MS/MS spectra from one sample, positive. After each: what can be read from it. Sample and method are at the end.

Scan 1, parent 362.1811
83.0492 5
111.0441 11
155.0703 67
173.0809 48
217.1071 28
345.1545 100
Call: Likely formula C16H24O8 ([M+NH4]+, ion C16H28NO8+). Elutes at 7.6 min.
Possible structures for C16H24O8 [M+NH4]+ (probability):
- 1,4,11,14-tetraoxacycloicosane-5,10,15,20-tetrone, O=C1CCCCC(=O)OCCOC(=O)CCCCC(=O)OCCO1 0.44
- 1,6,11,16-tetraoxacycloicosane-2,5,12,15-tetrone, O=C1CCC(=O)OCCCCOC(=O)CCC(=O)OCCCCO1 0.03
- other 0.53
Annotated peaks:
- 83.0492: C5H7O+
- 111.0441: C6H7O2+
- 155.0703: C8H11O3+
- 173.0809: C8H13O4+
- 217.1071: C10H17O5+
- 345.1545: C16H25O8+

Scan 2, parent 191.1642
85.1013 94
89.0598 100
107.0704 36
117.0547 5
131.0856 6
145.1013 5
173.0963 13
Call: Likely formula C10H22O3 ([M+H]+, ion C10H23O3+). Elutes at 7.6 min.
Possible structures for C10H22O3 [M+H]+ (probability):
- 2-[2-(Hexyloxy)ethoxy]ethanol, CCCCCCOCCOCCO 0.29
- 2-[2-(3-methylpentoxy)ethoxy]ethanol, CCC(C)CCOCCOCCO 0.04
- other 0.67
Annotated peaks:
- 85.1013: C6H13+
- 89.0598: C4H9O2+
- 107.0704: C4H11O3+

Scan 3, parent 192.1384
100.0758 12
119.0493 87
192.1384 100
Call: DEET, CCN(CC)C(=O)c1cccc(C)c1; C12H17NO, [M+H]+. No standard was run. Class: Benzene and substituted derivatives. Elutes at 7.7 min.
Possible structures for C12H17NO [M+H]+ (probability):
- DEET, CCN(CC)C(=O)c1cccc(C)c1 0.94
- other 0.06
Annotated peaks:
- 100.0758: C5H10NO+
- 119.0493: C8H7O+
- 192.1384: precursor

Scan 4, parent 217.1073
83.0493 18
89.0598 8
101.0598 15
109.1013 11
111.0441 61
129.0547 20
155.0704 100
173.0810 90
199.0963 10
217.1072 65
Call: Composition C10H17O5+; not identified further. Elutes at 7.7 min.
Annotated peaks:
- 83.0493: C5H7O+
- 89.0598: C4H9O2+
- 101.0598: C5H9O2+
- 109.1013: C8H13+
- 111.0441: C6H7O2+
- 129.0547: C6H9O3+
- 155.0704: C8H11O3+
- 173.0810: C8H13O4+
- 199.0963: C10H15O4+
- 217.1072: precursor

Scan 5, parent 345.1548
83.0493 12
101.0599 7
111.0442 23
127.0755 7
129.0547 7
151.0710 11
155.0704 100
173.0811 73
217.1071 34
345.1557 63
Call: Composition C16H25O8+; not identified further. Elutes at 7.7 min.
Annotated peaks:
- 83.0493: C5H7O+
- 101.0599: C5H9O2+
- 111.0442: C6H7O2+
- 127.0755: C7H11O2+
- 129.0547: C6H9O3+
- 155.0704: C8H11O3+
- 173.0811: C8H13O4+
- 217.1071: C10H17O5+
- 345.1557: precursor

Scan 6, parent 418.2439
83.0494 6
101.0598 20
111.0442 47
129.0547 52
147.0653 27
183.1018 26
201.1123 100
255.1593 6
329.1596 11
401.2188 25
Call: Composition C20H36NO8+; not identified further. Elutes at 7.7 min.
Annotated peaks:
- 83.0494: C5H7O+
- 101.0598: C5H9O2+
- 111.0442: C6H7O2+
- 129.0547: C6H9O3+
- 147.0653: C6H11O4+
- 183.1018: C10H15O3+
- 201.1123: C10H17O4+
- 255.1593: C14H23O4+
- 329.1596: C16H25O7+

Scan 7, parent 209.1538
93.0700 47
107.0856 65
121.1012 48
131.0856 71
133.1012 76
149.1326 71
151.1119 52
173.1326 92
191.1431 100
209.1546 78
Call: Composition C13H21O2+; not identified further. Elutes at 7.7 min.
Annotated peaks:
- 93.0700: C7H9+
- 107.0856: C8H11+
- 121.1012: C9H13+
- 131.0856: C10H11+
- 133.1012: C10H13+
- 149.1326: C11H17+
- 151.1119: C10H15O+
- 173.1326: C13H17+
- 191.1431: C13H19O+
- 209.1546: precursor

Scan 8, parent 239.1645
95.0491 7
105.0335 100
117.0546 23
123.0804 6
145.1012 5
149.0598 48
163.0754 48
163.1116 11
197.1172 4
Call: Composition C14H23O3+; not identified further. Elutes at 7.7 min.
Annotated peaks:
- 95.0491: C6H7O+
- 105.0335: C7H5O+
- 117.0546: C5H9O3+
- 123.0804: C8H11O+
- 145.1012: C11H13+
- 163.1116: C11H15O+
- 197.1172: C11H17O3+

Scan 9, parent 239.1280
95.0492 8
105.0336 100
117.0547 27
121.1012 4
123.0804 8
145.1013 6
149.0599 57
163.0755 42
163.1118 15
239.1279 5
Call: Likely formula C13H18O4 ([M+H]+, ion C13H19O4+). Elutes at 7.7 min.
Annotated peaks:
- 95.0492: C6H7O+
- 105.0336: C7H5O+
- 117.0547: C5H9O3+
- 121.1012: C9H13+
- 123.0804: C8H11O+
- 145.1013: C11H13+
- 149.0599: C9H9O2+
- 163.0755: C10H11O2+
- 163.1118: C11H15O+
- 239.1279: precursor

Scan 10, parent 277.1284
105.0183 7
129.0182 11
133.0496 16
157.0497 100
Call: Neutral formula C12H20O7 ([M+H]+); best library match Triethyl citrate, SMILES CCOC(=O)CC(O)(CC(=O)OCC)C(=O)OCC. Elutes at 7.8 min.
Annotated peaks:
- 105.0183: C3H5O4+
- 129.0182: C5H5O4+
- 133.0496: C5H9O4+
- 157.0497: C7H9O4+

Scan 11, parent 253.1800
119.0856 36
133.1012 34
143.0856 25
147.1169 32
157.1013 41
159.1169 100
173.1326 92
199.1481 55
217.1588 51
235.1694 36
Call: Composition C15H25O3+; not identified further. Elutes at 7.8 min.
Annotated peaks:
- 119.0856: C9H11+
- 133.1012: C10H13+
- 147.1169: C11H15+
- 157.1013: C12H13+
- 159.1169: C12H15+
- 173.1326: C13H17+
- 199.1481: C15H19+
- 217.1588: C15H21O+
- 235.1694: C15H23O2+

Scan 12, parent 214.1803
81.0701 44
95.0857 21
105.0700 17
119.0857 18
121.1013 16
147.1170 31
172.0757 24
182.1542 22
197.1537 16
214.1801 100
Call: Likely formula C12H23NO2 ([M+H]+, ion C12H24NO2+). Elutes at 7.8 min.
Annotated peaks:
- 81.0701: C6H9+
- 95.0857: C7H11+
- 105.0700: C8H9+
- 119.0857: C9H11+
- 121.1013: C9H13+
- 147.1170: C11H15+
- 182.1542: C11H20NO+
- 197.1537: C12H21O2+
- 214.1801: precursor

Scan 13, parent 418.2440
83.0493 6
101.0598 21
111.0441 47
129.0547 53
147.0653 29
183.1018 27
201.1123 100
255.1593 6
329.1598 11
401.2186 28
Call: Composition C20H36NO8+; not identified further. Elutes at 7.8 min.
Annotated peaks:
- 83.0493: C5H7O+
- 101.0598: C5H9O2+
- 111.0441: C6H7O2+
- 129.0547: C6H9O3+
- 147.0653: C6H11O4+
- 183.1018: C10H15O3+
- 201.1123: C10H17O4+
- 255.1593: C14H23O4+
- 329.1598: C16H25O7+

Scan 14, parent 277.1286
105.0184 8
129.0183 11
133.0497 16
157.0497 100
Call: C12H20O7, seen as [M+H]+. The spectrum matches Triethyl citrate, CCOC(=O)CC(O)(CC(=O)OCC)C(=O)OCC (MSI level 2). Elutes at 7.9 min.
Annotated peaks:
- 105.0184: C3H5O4+
- 129.0183: C5H5O4+
- 133.0497: C5H9O4+
- 157.0497: C7H9O4+

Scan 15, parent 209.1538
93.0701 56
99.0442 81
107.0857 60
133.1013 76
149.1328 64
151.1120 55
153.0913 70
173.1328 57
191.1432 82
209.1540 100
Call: Composition C13H21O2+; not identified further. May be an in-source fragment. Elutes at 7.9 min.
Annotated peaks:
- 93.0701: C7H9+
- 99.0442: C5H7O2+
- 107.0857: C8H11+
- 133.1013: C10H13+
- 149.1328: C11H17+
- 151.1120: C10H15O+
- 153.0913: C9H13O2+
- 173.1328: C13H17+
- 191.1432: C13H19O+
- 209.1540: precursor

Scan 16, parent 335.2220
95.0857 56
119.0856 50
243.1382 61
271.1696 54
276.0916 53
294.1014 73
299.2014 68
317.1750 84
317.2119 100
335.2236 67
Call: Composition C20H31O4+; not identified further. Elutes at 7.9 min.
Annotated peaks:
- 95.0857: C7H11+
- 119.0856: C9H11+
- 271.1696: C18H23O2+
- 299.2014: C20H27O2+
- 317.2119: C20H29O3+
- 335.2236: precursor

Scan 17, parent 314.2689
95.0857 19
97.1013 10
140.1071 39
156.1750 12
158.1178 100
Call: Composition C18H36NO3+; not identified further. Elutes at 7.9 min.
Annotated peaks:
- 95.0857: C7H11+
- 97.1013: C7H13+
- 140.1071: C8H14NO+
- 156.1750: C10H22N+
- 158.1178: C8H16NO2+

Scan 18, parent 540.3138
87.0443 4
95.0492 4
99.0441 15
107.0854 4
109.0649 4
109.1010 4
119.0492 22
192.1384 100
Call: Unassigned. Elutes at 7.9 min.

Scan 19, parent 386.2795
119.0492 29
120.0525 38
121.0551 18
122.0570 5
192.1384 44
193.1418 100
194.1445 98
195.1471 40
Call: Not annotated. Elutes at 7.9 min.

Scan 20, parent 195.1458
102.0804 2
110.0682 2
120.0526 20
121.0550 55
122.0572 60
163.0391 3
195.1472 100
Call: Not annotated. Elutes at 8.0 min.

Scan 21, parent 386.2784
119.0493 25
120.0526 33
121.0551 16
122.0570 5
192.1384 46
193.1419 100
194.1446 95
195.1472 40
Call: Unassigned. Elutes at 8.0 min.

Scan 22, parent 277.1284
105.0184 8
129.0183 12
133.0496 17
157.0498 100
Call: Level 2: Triethyl citrate | C12H20O7 | [M+H]+ | CCOC(=O)CC(O)(CC(=O)OCC)C(=O)OCC. Elutes at 8.0 min.
Annotated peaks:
- 105.0184: C3H5O4+
- 129.0183: C5H5O4+
- 133.0496: C5H9O4+
- 157.0498: C7H9O4+

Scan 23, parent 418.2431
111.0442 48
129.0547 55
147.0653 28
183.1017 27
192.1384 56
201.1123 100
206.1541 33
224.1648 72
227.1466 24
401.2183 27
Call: Composition C20H36NO8+; not identified further. Elutes at 8.0 min.
Annotated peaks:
- 111.0442: C6H7O2+
- 129.0547: C6H9O3+
- 147.0653: C6H11O4+
- 183.1017: C10H15O3+
- 192.1384: C12H18NO+
- 201.1123: C10H17O4+
- 206.1541: C13H20NO+
- 224.1648: C13H22NO2+
- 401.2183: C20H33O8+

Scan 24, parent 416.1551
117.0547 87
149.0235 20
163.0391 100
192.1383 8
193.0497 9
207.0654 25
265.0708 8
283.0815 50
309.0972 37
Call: Likely formula C18H22O10 ([M+NH4]+, ion C18H26NO10+). Elutes at 8.1 min.
Annotated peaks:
- 117.0547: C5H9O3+
- 149.0235: C8H5O3+
- 163.0391: C9H7O3+
- 192.1383: C12H18NO+
- 193.0497: C10H9O4+
- 207.0654: C11H11O4+
- 265.0708: C13H13O6+
- 283.0815: C13H15O7+
- 309.0972: C15H17O7+

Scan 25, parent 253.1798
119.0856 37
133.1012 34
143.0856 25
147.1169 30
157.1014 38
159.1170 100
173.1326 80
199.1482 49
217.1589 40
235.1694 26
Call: Likely formula C15H24O3 ([M+H]+, ion C15H25O3+). Elutes at 8.1 min.
Annotated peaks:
- 119.0856: C9H11+
- 133.1012: C10H13+
- 147.1169: C11H15+
- 157.1014: C12H13+
- 159.1170: C12H15+
- 173.1326: C13H17+
- 199.1482: C15H19+
- 217.1589: C15H21O+
- 235.1694: C15H23O2+

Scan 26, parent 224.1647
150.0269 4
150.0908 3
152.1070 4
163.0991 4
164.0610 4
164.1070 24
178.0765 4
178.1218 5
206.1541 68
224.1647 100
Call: Composition C13H22NO2+; not identified further. Elutes at 8.2 min.
Annotated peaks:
- 150.0908: C9H12NO+
- 152.1070: C9H14NO+
- 164.1070: C10H14NO+
- 206.1541: C13H20NO+
- 224.1647: precursor

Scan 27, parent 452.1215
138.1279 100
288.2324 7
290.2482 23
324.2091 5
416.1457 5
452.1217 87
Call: No annotation. Elutes at 8.2 min.

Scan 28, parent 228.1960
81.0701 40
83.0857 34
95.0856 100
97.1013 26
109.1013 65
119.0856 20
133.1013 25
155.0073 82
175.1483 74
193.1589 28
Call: Likely formula C13H25NO2 ([M+H]+, ion C13H26NO2+). Elutes at 8.2 min.
Possible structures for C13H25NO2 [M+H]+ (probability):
- 13-aminotridec-8-enoic acid, NCCCCC=CCCCCCCC(=O)O 0.39
- other 0.61
Annotated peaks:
- 81.0701: C6H9+
- 83.0857: C6H11+
- 95.0856: C7H11+
- 97.1013: C7H13+
- 109.1013: C8H13+
- 119.0856: C9H11+
- 133.1013: C10H13+
- 175.1483: C13H19+
- 193.1589: C13H21O+

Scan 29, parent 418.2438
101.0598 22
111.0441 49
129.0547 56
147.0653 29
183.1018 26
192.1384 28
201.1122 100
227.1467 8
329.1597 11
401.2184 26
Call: Composition C20H36NO8+; not identified further. Elutes at 8.2 min.
Annotated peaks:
- 101.0598: C5H9O2+
- 111.0441: C6H7O2+
- 129.0547: C6H9O3+
- 147.0653: C6H11O4+
- 183.1018: C10H15O3+
- 192.1384: C12H18NO+
- 201.1122: C10H17O4+
- 329.1597: C16H25O7+
- 401.2184: C20H33O8+

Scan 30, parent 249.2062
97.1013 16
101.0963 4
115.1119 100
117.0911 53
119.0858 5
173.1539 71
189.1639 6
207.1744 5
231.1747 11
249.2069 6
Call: Likely formula C13H28O4 ([M+H]+, ion C13H29O4+). Elutes at 8.3 min.
Possible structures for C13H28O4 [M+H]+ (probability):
- Tri(propylene glycol) butyl ether, CCCCOCC(C)OCC(C)OCC(C)O 0.30
- 2-[2-(2-butoxypropoxy)propoxy]propan-1-ol, CCCCOC(C)COC(C)COC(C)CO 0.08
- 1-[1-(2-butoxypropoxy)propan-2-yloxy]propan-2-ol, CCCCOC(C)COCC(C)OCC(C)O 0.04
- other 0.58
Annotated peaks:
- 97.1013: C7H13+
- 101.0963: C6H13O+
- 115.1119: C7H15O+
- 117.0911: C6H13O2+
- 119.0858: C9H11+
- 173.1539: C10H21O2+
- 249.2069: precursor

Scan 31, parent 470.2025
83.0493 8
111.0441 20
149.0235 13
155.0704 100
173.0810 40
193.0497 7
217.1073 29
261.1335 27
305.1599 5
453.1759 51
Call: Likely formula C22H28O10 ([M+NH4]+, ion C22H32NO10+). Class: Carboxylic acids and derivatives. Elutes at 8.3 min.
Possible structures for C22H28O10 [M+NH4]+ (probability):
- O=C1CCCCC(=O)OCCOCCOC(=O)c2ccccc2C(=O)OCCOCCO1 0.43
- O=C1CCCCC(=O)OCCOCCOC(=O)c2cccc(c2)C(=O)OCCOCCO1 0.05
- O=C1CCCCC(=O)OCCOC(=O)c2ccccc2C(=O)OCCOCCOCCO1 (in silico) 0.04
- other 0.48
Annotated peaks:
- 83.0493: C5H7O+
- 111.0441: C6H7O2+
- 149.0235: C8H5O3+
- 155.0704: C8H11O3+
- 173.0810: C8H13O4+
- 193.0497: C10H9O4+
- 217.1073: C10H17O5+
- 261.1335: C12H21O6+
- 305.1599: C14H25O7+
- 453.1759: C22H29O10+

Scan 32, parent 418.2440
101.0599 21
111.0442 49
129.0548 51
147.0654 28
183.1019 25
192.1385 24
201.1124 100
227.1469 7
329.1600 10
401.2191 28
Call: Composition C20H36NO8+; not identified further. Elutes at 8.4 min.
Annotated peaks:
- 101.0599: C5H9O2+
- 111.0442: C6H7O2+
- 129.0548: C6H9O3+
- 147.0654: C6H11O4+
- 183.1019: C10H15O3+
- 192.1385: C12H18NO+
- 201.1124: C10H17O4+
- 329.1600: C16H25O7+

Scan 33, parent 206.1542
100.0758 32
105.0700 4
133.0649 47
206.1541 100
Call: Likely formula C13H19NO ([M+H]+, ion C13H20NO+). Class: Benzene and substituted derivatives. Elutes at 8.4 min.
Annotated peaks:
- 100.0758: C5H10NO+
- 105.0700: C8H9+
- 133.0649: C9H9O+
- 206.1541: precursor

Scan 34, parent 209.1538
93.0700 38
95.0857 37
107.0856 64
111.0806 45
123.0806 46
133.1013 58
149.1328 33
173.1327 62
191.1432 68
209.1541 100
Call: Composition C13H21O2+; not identified further. Elutes at 8.4 min.
Annotated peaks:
- 93.0700: C7H9+
- 95.0857: C7H11+
- 107.0856: C8H11+
- 111.0806: C7H11O+
- 123.0806: C8H11O+
- 133.1013: C10H13+
- 149.1328: C11H17+
- 173.1327: C13H17+
- 191.1432: C13H19O+
- 209.1541: precursor

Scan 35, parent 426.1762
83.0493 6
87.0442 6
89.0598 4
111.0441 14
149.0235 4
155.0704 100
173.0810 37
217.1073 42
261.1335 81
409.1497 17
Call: Likely formula C20H24O9 ([M+NH4]+, ion C20H28NO9+). Class: Carboxylic acids and derivatives. Elutes at 8.5 min.
Possible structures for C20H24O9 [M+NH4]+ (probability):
- O=C1CCCCC(=O)OCCOC(=O)c2ccccc2C(=O)OCCOCCO1 0.42
- O=C1CCCCC(=O)OCCOC(=O)c2cccc(c2)C(=O)OCCOCCO1 0.12
- other 0.46
Annotated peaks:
- 83.0493: C5H7O+
- 87.0442: C4H7O2+
- 89.0598: C4H9O2+
- 111.0441: C6H7O2+
- 149.0235: C8H5O3+
- 155.0704: C8H11O3+
- 173.0810: C8H13O4+
- 217.1073: C10H17O5+
- 261.1335: C12H21O6+
- 409.1497: C20H25O9+

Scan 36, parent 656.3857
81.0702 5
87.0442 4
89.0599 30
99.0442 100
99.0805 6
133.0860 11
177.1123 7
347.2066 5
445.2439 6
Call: Likely formula C30H54O14 ([M+NH4]+, ion C30H58NO14+). Class: Carboxylic acids and derivatives. Elutes at 8.5 min.
Annotated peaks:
- 81.0702: C6H9+
- 87.0442: C4H7O2+
- 89.0599: C4H9O2+
- 99.0442: C5H7O2+
- 99.0805: C6H11O+
- 133.0860: C6H13O3+
- 177.1123: C8H17O4+
- 347.2066: C17H31O7+

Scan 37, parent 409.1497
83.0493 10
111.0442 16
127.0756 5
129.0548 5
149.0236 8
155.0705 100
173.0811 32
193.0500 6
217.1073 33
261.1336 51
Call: Composition C20H25O9+; not identified further. Elutes at 8.5 min.
Annotated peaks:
- 83.0493: C5H7O+
- 111.0442: C6H7O2+
- 127.0756: C7H11O2+
- 129.0548: C6H9O3+
- 149.0236: C8H5O3+
- 155.0705: C8H11O3+
- 173.0811: C8H13O4+
- 193.0500: C10H9O4+
- 217.1073: C10H17O5+
- 261.1336: C12H21O6+

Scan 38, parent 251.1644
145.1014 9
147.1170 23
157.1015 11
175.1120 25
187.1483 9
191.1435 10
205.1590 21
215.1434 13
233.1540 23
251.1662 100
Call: Not annotated. Elutes at 8.5 min.

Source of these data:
Source given for the study: environmental samples
MS platform: Q Exactive
Study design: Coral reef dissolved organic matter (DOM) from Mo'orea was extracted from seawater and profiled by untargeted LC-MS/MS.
Setting: coral reef, Mo'orea
Method: Q Exactive LC-MS/MS, PPL extract
Material: seawater DOM (PPL extract)
Dataset: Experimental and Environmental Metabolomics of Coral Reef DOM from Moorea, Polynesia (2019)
